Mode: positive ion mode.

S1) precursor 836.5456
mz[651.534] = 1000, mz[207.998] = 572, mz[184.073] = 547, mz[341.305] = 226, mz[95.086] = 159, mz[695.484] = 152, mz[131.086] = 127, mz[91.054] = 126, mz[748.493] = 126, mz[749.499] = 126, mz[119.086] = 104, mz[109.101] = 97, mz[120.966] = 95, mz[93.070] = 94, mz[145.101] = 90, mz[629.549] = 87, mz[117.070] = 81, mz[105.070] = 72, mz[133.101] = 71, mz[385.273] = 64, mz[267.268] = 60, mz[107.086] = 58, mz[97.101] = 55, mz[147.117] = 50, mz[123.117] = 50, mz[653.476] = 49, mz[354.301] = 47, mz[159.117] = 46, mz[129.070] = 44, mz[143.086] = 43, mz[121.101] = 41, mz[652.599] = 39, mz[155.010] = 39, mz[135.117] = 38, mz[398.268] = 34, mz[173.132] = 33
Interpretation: Fragments are those of a phosphatidylserine. Mass fits PS 40:6, C46H78NO10P, as [M+H]+. Only the total of carbons and double bonds is known. RT = 31.6 min.
Peak assignments: 91.054 = C7H7+ | 93.070 = C7H9+ | 95.086 = C7H11+ | 97.101 = C7H13+ | 105.070 = C8H9+ | 107.086 = C8H11+ | 109.101 = C8H13+ | 117.070 = C9H9+ | 119.086 = C9H11+ | 121.101 = C9H13+ | 123.117 = C9H15+ | 129.070 = C10H9+ | 131.086 = C10H11+ | 133.101 = C10H13+ | 143.086 = C11H11+ | 145.101 = C11H13+ | 147.117 = C11H15+ | 159.117 = C12H15+ | 267.268 = C18H35O+ | 341.305 = C21H41O3+ | 354.301 = C21H40NO3+ | 629.549 = C41H73O4+ | 695.484 = C36H72O10P+ | 748.493 = C42H71NO8P+ (loss of C4H8O2)

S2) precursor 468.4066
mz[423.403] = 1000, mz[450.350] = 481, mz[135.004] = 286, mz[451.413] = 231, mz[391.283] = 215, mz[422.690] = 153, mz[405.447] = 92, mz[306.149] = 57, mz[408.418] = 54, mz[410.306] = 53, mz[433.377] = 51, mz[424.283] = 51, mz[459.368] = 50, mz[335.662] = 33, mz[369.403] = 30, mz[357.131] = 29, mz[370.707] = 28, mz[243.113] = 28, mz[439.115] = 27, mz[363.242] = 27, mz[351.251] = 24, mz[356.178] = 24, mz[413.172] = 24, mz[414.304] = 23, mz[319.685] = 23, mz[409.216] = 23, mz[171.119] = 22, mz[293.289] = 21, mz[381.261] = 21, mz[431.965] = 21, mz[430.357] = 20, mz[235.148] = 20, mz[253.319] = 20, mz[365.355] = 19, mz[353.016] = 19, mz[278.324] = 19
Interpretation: Not annotated. RT = 31.7 min

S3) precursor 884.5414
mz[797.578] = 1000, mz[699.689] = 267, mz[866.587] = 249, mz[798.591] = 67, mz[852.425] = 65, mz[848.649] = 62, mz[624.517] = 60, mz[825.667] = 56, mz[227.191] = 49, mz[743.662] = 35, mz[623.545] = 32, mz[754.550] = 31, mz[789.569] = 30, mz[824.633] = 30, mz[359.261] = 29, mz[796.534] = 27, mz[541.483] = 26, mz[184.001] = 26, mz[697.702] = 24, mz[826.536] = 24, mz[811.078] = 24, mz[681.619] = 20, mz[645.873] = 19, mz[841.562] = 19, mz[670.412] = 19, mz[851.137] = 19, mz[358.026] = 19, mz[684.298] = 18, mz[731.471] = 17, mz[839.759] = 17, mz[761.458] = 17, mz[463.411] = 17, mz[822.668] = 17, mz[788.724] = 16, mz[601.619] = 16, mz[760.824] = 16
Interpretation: No confident match or formula. RT = 32.1 min

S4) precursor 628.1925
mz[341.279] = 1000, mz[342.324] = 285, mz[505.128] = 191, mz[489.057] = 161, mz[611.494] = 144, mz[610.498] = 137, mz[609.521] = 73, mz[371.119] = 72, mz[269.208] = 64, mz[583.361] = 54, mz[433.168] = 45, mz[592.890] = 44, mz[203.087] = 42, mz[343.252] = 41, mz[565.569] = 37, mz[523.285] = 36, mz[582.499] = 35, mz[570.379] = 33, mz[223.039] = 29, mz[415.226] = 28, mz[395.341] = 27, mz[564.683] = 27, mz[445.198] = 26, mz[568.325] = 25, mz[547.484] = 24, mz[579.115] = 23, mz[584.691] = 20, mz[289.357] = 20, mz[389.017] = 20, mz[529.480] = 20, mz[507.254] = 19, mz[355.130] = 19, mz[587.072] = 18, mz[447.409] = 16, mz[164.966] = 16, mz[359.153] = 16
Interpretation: No annotation. RT = 32.3 min

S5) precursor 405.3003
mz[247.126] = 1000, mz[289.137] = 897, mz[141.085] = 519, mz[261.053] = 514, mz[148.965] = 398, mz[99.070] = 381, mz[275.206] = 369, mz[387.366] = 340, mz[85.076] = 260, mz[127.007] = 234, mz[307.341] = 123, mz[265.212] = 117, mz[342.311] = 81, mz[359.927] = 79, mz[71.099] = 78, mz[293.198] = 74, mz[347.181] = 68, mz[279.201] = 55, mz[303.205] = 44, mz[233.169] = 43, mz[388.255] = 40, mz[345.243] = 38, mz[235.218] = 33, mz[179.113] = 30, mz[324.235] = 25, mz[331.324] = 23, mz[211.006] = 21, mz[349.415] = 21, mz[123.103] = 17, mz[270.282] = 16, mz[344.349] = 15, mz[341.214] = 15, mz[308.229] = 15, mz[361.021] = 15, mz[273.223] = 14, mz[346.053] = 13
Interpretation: No annotation. RT = 32.6 min

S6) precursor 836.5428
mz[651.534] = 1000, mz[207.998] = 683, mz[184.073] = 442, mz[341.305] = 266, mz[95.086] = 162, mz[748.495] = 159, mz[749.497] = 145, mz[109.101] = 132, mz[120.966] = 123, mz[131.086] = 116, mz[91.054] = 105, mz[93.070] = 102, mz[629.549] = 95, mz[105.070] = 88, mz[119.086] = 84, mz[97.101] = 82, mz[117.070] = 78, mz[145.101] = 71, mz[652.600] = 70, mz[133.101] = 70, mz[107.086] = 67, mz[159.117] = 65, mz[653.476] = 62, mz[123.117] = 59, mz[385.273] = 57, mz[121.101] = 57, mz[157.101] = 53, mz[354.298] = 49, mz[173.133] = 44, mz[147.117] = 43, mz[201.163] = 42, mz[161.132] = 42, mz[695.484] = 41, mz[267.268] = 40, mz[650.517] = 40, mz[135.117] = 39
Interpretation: PS 40:6, C46H78NO10P, [M+H]+; phosphatidylserine by its class-specific fragments. Only the total of carbons and double bonds is known. RT = 32.8 min.
Peak assignments: 91.054 = C7H7+ | 93.070 = C7H9+ | 95.086 = C7H11+ | 97.101 = C7H13+ | 105.070 = C8H9+ | 107.086 = C8H11+ | 109.101 = C8H13+ | 117.070 = C9H9+ | 119.086 = C9H11+ | 121.101 = C9H13+ | 123.117 = C9H15+ | 131.086 = C10H11+ | 133.101 = C10H13+ | 145.101 = C11H13+ | 147.117 = C11H15+ | 157.101 = C12H13+ | 159.117 = C12H15+ | 161.132 = C12H17+ | 173.133 = C13H17+ | 201.163 = C15H21+ | 267.268 = C18H35O+ | 341.305 = C21H41O3+ | 629.549 = C41H73O4+ | 650.517 = C42H68NO4+ | 695.484 = C36H72O10P+

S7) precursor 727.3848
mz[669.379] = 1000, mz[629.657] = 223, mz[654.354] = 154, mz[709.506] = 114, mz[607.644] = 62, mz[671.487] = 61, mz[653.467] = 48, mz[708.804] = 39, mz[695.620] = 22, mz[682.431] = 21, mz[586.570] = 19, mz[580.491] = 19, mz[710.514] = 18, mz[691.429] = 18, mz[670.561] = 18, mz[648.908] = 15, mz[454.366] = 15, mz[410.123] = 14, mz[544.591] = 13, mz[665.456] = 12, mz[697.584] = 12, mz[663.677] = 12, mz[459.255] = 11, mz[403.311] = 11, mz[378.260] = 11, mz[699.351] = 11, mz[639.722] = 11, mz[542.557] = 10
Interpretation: No confident match or formula. RT = 33.0 min

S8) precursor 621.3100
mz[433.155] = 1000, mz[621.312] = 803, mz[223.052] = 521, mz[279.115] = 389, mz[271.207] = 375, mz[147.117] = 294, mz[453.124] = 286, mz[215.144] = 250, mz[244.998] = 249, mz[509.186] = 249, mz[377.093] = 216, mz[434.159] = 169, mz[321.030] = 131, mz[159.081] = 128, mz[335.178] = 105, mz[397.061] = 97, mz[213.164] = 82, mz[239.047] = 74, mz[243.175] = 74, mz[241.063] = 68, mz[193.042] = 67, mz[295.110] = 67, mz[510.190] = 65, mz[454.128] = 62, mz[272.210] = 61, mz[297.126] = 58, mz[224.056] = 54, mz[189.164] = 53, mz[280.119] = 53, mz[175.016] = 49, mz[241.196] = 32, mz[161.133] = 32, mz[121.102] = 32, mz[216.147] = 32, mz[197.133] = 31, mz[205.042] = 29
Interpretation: C33H51O7P2+; most likely C33H50O7P2 as [M+H]+. No structure assigned. Estimated probability 0.93. RT = 33.5 min.
Chance of each structure for C33H50O7P2 [M+H]+: CC(C)(C)c1ccc(OP2OCC3(CO2)COP(=O)(Oc2ccc(C(C)(C)C)cc2C(C)(C)C)OC3)c(C(C)(C)C)c1 30% | CC(C)(C)c1ccc(OP2(=O)OCC3(CO2)COP(=O)(c2ccc(C(C)(C)C)cc2C(C)(C)C)OC3)c(C(C)(C)C)c1 (in silico) 4% | none of these 66%
Peak assignments: 147.117 = C11H15+ | 159.081 = C11H11O+ | 175.016 = C6H8O4P+ | 189.164 = C14H21+ | 213.164 = C16H21+ | 215.144 = C15H19O+ | 223.052 = C11H12O3P+ | 239.047 = C11H12O4P+ | 241.063 = C11H14O4P+ | 243.175 = C17H23O+ | 244.998 = C5H11O7P2+ | 271.207 = C19H27O+ | 279.115 = C15H20O3P+ | 295.110 = C15H20O4P+ | 297.126 = C15H22O4P+ | 321.030 = C11H15O7P2+ | 335.178 = C19H28O3P+ | 377.093 = C15H23O7P2+ | 397.061 = C17H19O7P2+ | 433.155 = C19H31O7P2+ | 453.124 = C21H27O7P2+ | 509.186 = C25H35O7P2+ | 621.312 = C33H51O7P2+ (precursor)

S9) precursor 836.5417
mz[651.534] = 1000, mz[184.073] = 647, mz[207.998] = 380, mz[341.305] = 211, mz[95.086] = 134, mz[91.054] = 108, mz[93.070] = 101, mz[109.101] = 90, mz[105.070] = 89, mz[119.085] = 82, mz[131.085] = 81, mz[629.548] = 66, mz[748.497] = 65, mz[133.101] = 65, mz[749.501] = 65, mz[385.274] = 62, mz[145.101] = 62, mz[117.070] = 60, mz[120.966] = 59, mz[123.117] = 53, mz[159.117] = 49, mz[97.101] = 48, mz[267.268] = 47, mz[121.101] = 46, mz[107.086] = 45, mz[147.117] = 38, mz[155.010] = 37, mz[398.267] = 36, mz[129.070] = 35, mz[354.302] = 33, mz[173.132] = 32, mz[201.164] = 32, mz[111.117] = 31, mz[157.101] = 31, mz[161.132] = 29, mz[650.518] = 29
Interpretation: Level 3: PS 40:6 | C46H78NO10P | [M+H]+. RT = 33.9 min.
Peak assignments: 91.054 = C7H7+ | 93.070 = C7H9+ | 95.086 = C7H11+ | 97.101 = C7H13+ | 105.070 = C8H9+ | 107.086 = C8H11+ | 109.101 = C8H13+ | 117.070 = C9H9+ | 119.085 = C9H11+ | 121.101 = C9H13+ | 123.117 = C9H15+ | 131.085 = C10H11+ | 133.101 = C10H13+ | 145.101 = C11H13+ | 159.117 = C12H15+ | 267.268 = C18H35O+ | 341.305 = C21H41O3+ | 385.274 = C25H37O3+ | 629.548 = C41H73O4+

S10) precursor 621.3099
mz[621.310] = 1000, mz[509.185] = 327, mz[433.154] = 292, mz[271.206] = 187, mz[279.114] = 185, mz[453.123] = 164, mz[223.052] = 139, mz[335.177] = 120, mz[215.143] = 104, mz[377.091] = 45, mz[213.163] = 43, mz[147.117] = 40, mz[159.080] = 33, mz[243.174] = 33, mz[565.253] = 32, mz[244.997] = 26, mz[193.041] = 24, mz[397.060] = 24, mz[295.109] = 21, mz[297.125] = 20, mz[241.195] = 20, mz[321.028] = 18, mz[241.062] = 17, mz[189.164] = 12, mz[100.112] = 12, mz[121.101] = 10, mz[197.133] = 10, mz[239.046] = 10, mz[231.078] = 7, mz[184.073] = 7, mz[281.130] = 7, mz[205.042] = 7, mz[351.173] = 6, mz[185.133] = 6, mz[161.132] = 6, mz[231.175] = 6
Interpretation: C33H51O7P2+; most likely C33H50O7P2 as [M+H]+. No structure assigned. Estimated probability 0.96. RT = 34.5 min.
Chance of each structure for C33H50O7P2 [M+H]+: CC(C)(C)c1ccc(OP2OCC3(CO2)COP(=O)(Oc2ccc(C(C)(C)C)cc2C(C)(C)C)OC3)c(C(C)(C)C)c1 30% | CC(C)(C)c1ccc(OP2(=O)OCC3(CO2)COP(=O)(c2ccc(C(C)(C)C)cc2C(C)(C)C)OC3)c(C(C)(C)C)c1 (in silico) 4% | none of these 66%
Peak assignments: 147.117 = C11H15+ | 159.080 = C11H11O+ | 213.163 = C16H21+ | 215.143 = C15H19O+ | 223.052 = C11H12O3P+ | 241.062 = C11H14O4P+ | 241.195 = C18H25+ | 243.174 = C17H23O+ | 244.997 = C5H11O7P2+ | 271.206 = C19H27O+ | 279.114 = C15H20O3P+ | 295.109 = C15H20O4P+ | 297.125 = C15H22O4P+ | 321.028 = C11H15O7P2+ | 335.177 = C19H28O3P+ | 377.091 = C15H23O7P2+ | 397.060 = C17H19O7P2+ | 433.154 = C19H31O7P2+ | 453.123 = C21H27O7P2+ | 509.185 = C25H35O7P2+ | 621.310 = C33H51O7P2+ (precursor)

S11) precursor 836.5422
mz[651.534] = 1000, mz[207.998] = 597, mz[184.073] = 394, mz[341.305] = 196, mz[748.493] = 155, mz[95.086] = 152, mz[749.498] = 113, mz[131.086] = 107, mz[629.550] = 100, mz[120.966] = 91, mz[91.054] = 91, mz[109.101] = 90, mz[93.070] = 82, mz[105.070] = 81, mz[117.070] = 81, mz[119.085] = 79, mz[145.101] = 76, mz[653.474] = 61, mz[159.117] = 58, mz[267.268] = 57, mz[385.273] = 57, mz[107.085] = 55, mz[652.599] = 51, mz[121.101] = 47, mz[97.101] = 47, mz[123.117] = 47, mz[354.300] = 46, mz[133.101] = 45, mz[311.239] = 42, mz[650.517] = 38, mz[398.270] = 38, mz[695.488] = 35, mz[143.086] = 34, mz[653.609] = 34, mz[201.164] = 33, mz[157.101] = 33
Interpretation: Fragments are those of a phosphatidylserine. Mass fits PS 40:6, C46H78NO10P, as [M+H]+. Sum composition; the individual chains are not resolved. RT = 35.1 min.
Peak assignments: 91.054 = C7H7+ | 93.070 = C7H9+ | 95.086 = C7H11+ | 97.101 = C7H13+ | 105.070 = C8H9+ | 107.085 = C8H11+ | 109.101 = C8H13+ | 117.070 = C9H9+ | 119.085 = C9H11+ | 121.101 = C9H13+ | 123.117 = C9H15+ | 131.086 = C10H11+ | 133.101 = C10H13+ | 145.101 = C11H13+ | 159.117 = C12H15+ | 267.268 = C18H35O+ | 341.305 = C21H41O3+ | 354.300 = C21H40NO3+ | 629.550 = C41H73O4+ | 653.474 = C34H70O9P+ | 748.493 = C42H71NO8P+ (loss of C4H8O2)

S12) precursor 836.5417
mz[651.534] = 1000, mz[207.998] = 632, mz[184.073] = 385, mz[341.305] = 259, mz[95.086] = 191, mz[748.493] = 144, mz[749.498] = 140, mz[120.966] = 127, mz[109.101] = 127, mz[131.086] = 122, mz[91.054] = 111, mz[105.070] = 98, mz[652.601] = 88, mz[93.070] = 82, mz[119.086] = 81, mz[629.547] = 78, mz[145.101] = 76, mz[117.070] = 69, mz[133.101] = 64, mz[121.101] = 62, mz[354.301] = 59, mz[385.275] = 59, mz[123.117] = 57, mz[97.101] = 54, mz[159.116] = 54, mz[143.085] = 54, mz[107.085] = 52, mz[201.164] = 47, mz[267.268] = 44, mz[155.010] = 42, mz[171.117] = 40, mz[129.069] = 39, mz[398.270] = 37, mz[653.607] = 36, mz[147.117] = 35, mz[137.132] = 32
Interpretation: Level 3: PS 40:6 | C46H78NO10P | [M+H]+. Only the total of carbons and double bonds is known. RT = 36.1 min.
Peak assignments: 91.054 = C7H7+ | 93.070 = C7H9+ | 95.086 = C7H11+ | 97.101 = C7H13+ | 105.070 = C8H9+ | 107.085 = C8H11+ | 109.101 = C8H13+ | 117.070 = C9H9+ | 119.086 = C9H11+ | 121.101 = C9H13+ | 123.117 = C9H15+ | 131.086 = C10H11+ | 133.101 = C10H13+ | 143.085 = C11H11+ | 145.101 = C11H13+ | 155.010 = C3H8O5P+ | 159.116 = C12H15+ | 171.117 = C13H15+ | 201.164 = C15H21+ | 267.268 = C18H35O+ | 341.305 = C21H41O3+ | 354.301 = C21H40NO3+ | 385.275 = C25H37O3+ | 652.601 = C44H78NO2+ | 748.493 = C42H71NO8P+ (loss of C4H8O2)

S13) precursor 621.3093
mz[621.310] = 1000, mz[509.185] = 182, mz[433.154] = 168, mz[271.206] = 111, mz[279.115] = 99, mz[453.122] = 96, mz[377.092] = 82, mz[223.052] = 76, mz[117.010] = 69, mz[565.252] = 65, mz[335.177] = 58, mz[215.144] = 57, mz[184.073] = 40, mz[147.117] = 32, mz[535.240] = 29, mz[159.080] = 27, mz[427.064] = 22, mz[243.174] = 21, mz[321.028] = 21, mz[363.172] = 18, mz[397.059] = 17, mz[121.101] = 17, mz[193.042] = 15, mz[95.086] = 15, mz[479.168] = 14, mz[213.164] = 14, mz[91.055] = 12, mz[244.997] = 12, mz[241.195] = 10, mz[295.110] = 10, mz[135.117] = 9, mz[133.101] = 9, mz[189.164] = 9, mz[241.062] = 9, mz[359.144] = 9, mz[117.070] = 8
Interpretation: C33H51O7P2+; most likely C33H50O7P2 as [M+H]+. No structure assigned. Estimated probability 0.93. RT = 36.3 min.
Chance of each structure for C33H50O7P2 [M+H]+: CC(C)(C)c1ccc(OP2OCC3(CO2)COP(=O)(Oc2ccc(C(C)(C)C)cc2C(C)(C)C)OC3)c(C(C)(C)C)c1 30% | CC(C)(C)c1ccc(OP2(=O)OCC3(CO2)COP(=O)(c2ccc(C(C)(C)C)cc2C(C)(C)C)OC3)c(C(C)(C)C)c1 (in silico) 4% | none of these 66%
Peak assignments: 91.055 = C7H7+ | 95.086 = C7H11+ | 117.070 = C9H9+ | 121.101 = C9H13+ | 133.101 = C10H13+ | 135.117 = C10H15+ | 147.117 = C11H15+ | 159.080 = C11H11O+ | 184.073 = C9H12O4+• | 189.164 = C14H21+ | 213.164 = C16H21+ | 215.144 = C15H19O+ | 223.052 = C11H12O3P+ | 241.062 = C11H14O4P+ | 241.195 = C18H25+ | 243.174 = C17H23O+ | 244.997 = C5H11O7P2+ | 271.206 = C19H27O+ | 279.115 = C15H20O3P+ | 295.110 = C15H20O4P+ | 321.028 = C11H15O7P2+ | 335.177 = C19H28O3P+ | 363.172 = C20H28O4P+ | 377.092 = C15H23O7P2+ | 397.059 = C17H19O7P2+ | 433.154 = C19H31O7P2+ | 453.122 = C21H27O7P2+ | 509.185 = C25H35O7P2+ | 621.310 = C33H51O7P2+ (precursor)

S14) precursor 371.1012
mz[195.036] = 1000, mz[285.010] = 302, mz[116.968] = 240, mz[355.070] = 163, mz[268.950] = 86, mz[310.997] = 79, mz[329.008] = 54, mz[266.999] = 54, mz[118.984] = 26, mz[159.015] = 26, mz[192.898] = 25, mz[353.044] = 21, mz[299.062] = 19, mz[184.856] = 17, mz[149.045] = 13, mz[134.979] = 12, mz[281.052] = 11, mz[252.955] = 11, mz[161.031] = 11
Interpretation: No annotation. RT = 37.6 min

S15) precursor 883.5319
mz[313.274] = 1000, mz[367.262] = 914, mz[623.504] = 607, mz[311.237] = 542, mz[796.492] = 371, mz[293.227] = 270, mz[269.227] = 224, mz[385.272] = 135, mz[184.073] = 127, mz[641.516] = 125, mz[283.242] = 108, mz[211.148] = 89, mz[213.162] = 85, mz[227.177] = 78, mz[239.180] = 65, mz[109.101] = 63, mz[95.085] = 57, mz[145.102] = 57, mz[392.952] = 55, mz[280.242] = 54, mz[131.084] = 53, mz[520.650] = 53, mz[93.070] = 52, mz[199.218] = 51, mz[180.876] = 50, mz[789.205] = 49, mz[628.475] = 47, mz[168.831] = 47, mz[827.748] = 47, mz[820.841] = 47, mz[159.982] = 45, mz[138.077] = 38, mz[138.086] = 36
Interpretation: [M+H]+ of PI 38:6, C47H79O13P. Estimated probability 0.93. RT = 38.6 min.
Peak assignments: 93.070 = C7H9+ | 95.085 = C7H11+ | 109.101 = C8H13+ | 145.102 = C11H13+ | 184.073 = C9H12O4+• | 211.148 = C16H19+ | 239.180 = C18H23+ | 269.227 = C20H29+ | 283.242 = C21H31+ | 293.227 = C22H29+ | 311.237 = C22H31O+ | 313.274 = C19H37O3+ | 385.272 = C18H42O6P+ | 641.516 = C41H69O5+ | 796.492 = C43H73O11P+•

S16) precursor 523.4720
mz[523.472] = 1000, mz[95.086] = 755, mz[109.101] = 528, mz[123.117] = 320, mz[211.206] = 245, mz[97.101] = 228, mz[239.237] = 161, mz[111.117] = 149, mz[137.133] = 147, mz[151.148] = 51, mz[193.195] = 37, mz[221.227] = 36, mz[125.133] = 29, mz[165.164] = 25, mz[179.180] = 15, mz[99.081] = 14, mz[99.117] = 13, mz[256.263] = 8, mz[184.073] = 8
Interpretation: The ion is C33H63O4+. Estimated probability 0.96. RT = 38.8 min.
Peak assignments: 95.086 = C7H11+ | 97.101 = C7H13+ | 109.101 = C8H13+ | 111.117 = C8H15+ | 123.117 = C9H15+ | 137.133 = C10H17+ | 151.148 = C11H19+ | 193.195 = C14H25+ | 211.206 = C14H27O+ | 221.227 = C16H29+ | 239.237 = C16H31O+ | 523.472 = C33H63O4+ (precursor)

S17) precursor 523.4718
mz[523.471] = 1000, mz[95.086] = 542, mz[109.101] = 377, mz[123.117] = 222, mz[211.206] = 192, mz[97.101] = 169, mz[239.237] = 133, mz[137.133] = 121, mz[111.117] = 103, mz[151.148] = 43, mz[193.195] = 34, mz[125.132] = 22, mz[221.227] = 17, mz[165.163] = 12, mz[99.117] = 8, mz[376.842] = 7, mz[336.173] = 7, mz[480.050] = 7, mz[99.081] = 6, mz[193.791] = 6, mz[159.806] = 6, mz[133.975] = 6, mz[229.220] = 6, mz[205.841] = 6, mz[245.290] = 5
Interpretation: The ion is C33H63O4+. Estimated probability 0.96. RT = 39.8 min.
Peak assignments: 95.086 = C7H11+ | 97.101 = C7H13+ | 109.101 = C8H13+ | 111.117 = C8H15+ | 123.117 = C9H15+ | 125.132 = C9H17+ | 137.133 = C10H17+ | 151.148 = C11H19+ | 193.195 = C14H25+ | 211.206 = C14H27O+ | 239.237 = C16H31O+ | 523.471 = C33H63O4+ (precursor)

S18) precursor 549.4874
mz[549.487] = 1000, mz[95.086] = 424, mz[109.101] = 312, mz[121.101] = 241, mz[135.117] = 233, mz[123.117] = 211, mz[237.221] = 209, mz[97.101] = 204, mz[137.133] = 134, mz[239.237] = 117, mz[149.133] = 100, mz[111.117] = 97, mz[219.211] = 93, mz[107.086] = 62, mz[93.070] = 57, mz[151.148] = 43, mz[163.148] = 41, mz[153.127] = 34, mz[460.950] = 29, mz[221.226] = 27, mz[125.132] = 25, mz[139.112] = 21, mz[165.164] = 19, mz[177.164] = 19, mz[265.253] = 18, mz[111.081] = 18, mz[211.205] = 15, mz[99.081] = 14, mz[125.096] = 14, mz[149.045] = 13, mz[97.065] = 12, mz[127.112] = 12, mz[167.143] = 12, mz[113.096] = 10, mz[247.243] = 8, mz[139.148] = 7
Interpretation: C35H65O4+; most likely C35H66O5 as [M+H-H2O]+. No structure assigned. Likely class: Glycerolipids. Estimated probability 0.92. RT = 40.1 min.
Peak assignments: 93.070 = C7H9+ | 95.086 = C7H11+ | 97.101 = C7H13+ | 107.086 = C8H11+ | 109.101 = C8H13+ | 111.081 = C7H11O+ | 111.117 = C8H15+ | 121.101 = C9H13+ | 123.117 = C9H15+ | 125.132 = C9H17+ | 135.117 = C10H15+ | 137.133 = C10H17+ | 139.112 = C9H15O+ | 149.133 = C11H17+ | 151.148 = C11H19+ | 153.127 = C10H17O+ | 163.148 = C12H19+ | 165.164 = C12H21+ | 177.164 = C13H21+ | 219.211 = C16H27+ | 221.226 = C16H29+ | 237.221 = C16H29O+ | 239.237 = C16H31O+ | 265.253 = C18H33O+ | 549.487 = C35H65O4+ (precursor)

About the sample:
Sample origin: Mus musculus
Instrument: LTQ Orbitrap Velos Pro
Material: lung
Time: 4 days
Method: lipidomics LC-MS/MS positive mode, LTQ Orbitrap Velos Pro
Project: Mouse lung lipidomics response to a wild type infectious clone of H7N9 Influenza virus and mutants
Keywords: omics, lipidomics, H7N9
